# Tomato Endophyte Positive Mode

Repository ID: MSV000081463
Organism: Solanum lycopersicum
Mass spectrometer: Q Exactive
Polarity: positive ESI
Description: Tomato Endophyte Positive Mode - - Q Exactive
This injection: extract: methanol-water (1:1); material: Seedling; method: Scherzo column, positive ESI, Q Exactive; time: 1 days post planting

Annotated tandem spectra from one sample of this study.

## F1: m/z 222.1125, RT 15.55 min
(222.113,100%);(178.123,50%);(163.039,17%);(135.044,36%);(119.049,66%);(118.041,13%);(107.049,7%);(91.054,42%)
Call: Ion formula C12H16NO3+; adduct and structure open. Confidence 1.00.
Annotated peaks: 91.054 = C7H7+; 107.049 = C7H7O+; 118.041 = C8H6O+•; 119.049 = C8H7O+; 135.044 = C8H7O2+; 163.039 = C9H7O3+; 178.123 = C11H16NO+; 222.113 = C12H16NO3+ (precursor)

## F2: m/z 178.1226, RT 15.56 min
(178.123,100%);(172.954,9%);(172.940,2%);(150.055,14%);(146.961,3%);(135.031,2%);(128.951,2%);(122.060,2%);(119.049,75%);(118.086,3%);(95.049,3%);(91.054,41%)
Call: Ion formula C11H16NO+; adduct and structure open. Confidence 1.00.
Chance of each structure for C11H16NO [M]+: [(E)-2-(4-hydroxyphenyl)ethenyl]-trimethylazanium, C[N+](C)(C)C=Cc1ccc(O)cc1 (0.12); trimethyl(phenacyl)azanium, C[N+](C)(C)CC(=O)c1ccccc1 (0.10); trimethyl-(4-methylbenzoyl)azanium, Cc1ccc(C(=O)[N+](C)(C)C)cc1 (0.06); (2-formylphenyl)methyl-trimethylazanium, C[N+](C)(C)Cc1ccccc1C=O (0.05); something else (0.67)
Annotated peaks: 91.054 = C7H7+; 119.049 = C8H7O+; 178.123 = C11H16NO+ (precursor)

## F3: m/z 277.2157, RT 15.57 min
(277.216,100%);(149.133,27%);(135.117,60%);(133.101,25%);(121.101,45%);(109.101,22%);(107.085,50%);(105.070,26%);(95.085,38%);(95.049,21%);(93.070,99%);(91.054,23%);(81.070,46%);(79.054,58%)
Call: Ion formula C18H29O2+; adduct and structure open. Confidence 1.00.
Annotated peaks: 79.054 = C6H7+; 81.070 = C6H9+; 91.054 = C7H7+; 93.070 = C7H9+; 95.049 = C6H7O+; 95.085 = C7H11+; 105.070 = C8H9+; 107.085 = C8H11+; 109.101 = C8H13+; 121.101 = C9H13+; 133.101 = C10H13+; 135.117 = C10H15+; 149.133 = C11H17+; 277.216 = C18H29O2+ (precursor)

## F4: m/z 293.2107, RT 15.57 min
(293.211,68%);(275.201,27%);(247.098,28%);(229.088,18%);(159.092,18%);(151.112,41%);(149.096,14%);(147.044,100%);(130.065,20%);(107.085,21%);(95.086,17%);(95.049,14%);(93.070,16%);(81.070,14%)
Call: Ion formula C18H29O3+; adduct and structure open. Confidence 0.91.
Annotated peaks: 81.070 = C6H9+; 93.070 = C7H9+; 95.049 = C6H7O+; 95.086 = C7H11+; 107.085 = C8H11+; 147.044 = C9H7O2+; 149.096 = C10H13O+; 151.112 = C10H15O+; 275.201 = C18H27O2+; 293.211 = C18H29O3+ (precursor)

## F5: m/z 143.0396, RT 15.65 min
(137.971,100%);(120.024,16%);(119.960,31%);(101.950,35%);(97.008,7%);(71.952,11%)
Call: Not annotated.

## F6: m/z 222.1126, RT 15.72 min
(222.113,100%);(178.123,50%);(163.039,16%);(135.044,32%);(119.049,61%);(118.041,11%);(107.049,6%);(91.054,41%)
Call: Ion formula C12H16NO3+; adduct and structure open. Confidence 1.00.
Annotated peaks: 91.054 = C7H7+; 107.049 = C7H7O+; 118.041 = C8H6O+•; 119.049 = C8H7O+; 135.044 = C8H7O2+; 163.039 = C9H7O3+; 178.123 = C11H16NO+; 222.113 = C12H16NO3+ (precursor)

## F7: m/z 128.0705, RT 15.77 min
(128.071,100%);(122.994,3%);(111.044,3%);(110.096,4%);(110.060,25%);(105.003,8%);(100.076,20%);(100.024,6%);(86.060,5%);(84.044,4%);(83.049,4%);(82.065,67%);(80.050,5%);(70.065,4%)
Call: Ion formula C6H10NO2+; adduct and structure open. Confidence 0.97.
Annotated peaks: 70.065 = C4H8N+; 80.050 = C5H6N+; 82.065 = C5H8N+; 83.049 = C5H7O+; 84.044 = C4H6NO+; 86.060 = C4H8NO+; 100.076 = C5H10NO+; 110.060 = C6H8NO+; 111.044 = C6H7O2+; 128.071 = C6H10NO2+ (precursor)

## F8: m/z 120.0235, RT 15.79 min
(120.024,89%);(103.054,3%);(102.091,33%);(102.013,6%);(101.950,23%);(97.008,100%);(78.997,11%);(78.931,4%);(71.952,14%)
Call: No annotation.

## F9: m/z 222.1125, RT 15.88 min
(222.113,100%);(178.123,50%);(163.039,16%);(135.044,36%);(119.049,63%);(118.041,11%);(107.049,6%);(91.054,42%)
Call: Ion formula C12H16NO3+; adduct and structure open. Confidence 1.00.
Annotated peaks: 91.054 = C7H7+; 107.049 = C7H7O+; 118.041 = C8H6O+•; 119.049 = C8H7O+; 135.044 = C8H7O2+; 163.039 = C9H7O3+; 178.123 = C11H16NO+; 222.113 = C12H16NO3+ (precursor)

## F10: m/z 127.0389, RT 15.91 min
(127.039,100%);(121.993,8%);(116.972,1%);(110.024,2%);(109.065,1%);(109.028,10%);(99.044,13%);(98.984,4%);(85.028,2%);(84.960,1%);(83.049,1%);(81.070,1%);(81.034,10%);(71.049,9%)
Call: Ion formula C6H7O3+; adduct and structure open. Confidence 1.00.
Annotated peaks: 71.049 = C4H7O+; 81.034 = C5H5O+; 83.049 = C5H7O+; 85.028 = C4H5O2+; 99.044 = C5H7O2+; 109.028 = C6H5O2+; 127.039 = C6H7O3+ (precursor)

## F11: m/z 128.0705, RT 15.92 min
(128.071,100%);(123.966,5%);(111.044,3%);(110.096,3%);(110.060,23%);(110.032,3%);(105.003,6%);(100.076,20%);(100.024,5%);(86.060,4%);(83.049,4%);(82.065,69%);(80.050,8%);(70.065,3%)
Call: Ion formula C6H10NO2+; adduct and structure open. Confidence 0.97.
Annotated peaks: 70.065 = C4H8N+; 80.050 = C5H6N+; 82.065 = C5H8N+; 83.049 = C5H7O+; 86.060 = C4H8NO+; 100.076 = C5H10NO+; 110.060 = C6H8NO+; 111.044 = C6H7O2+; 128.071 = C6H10NO2+ (precursor)
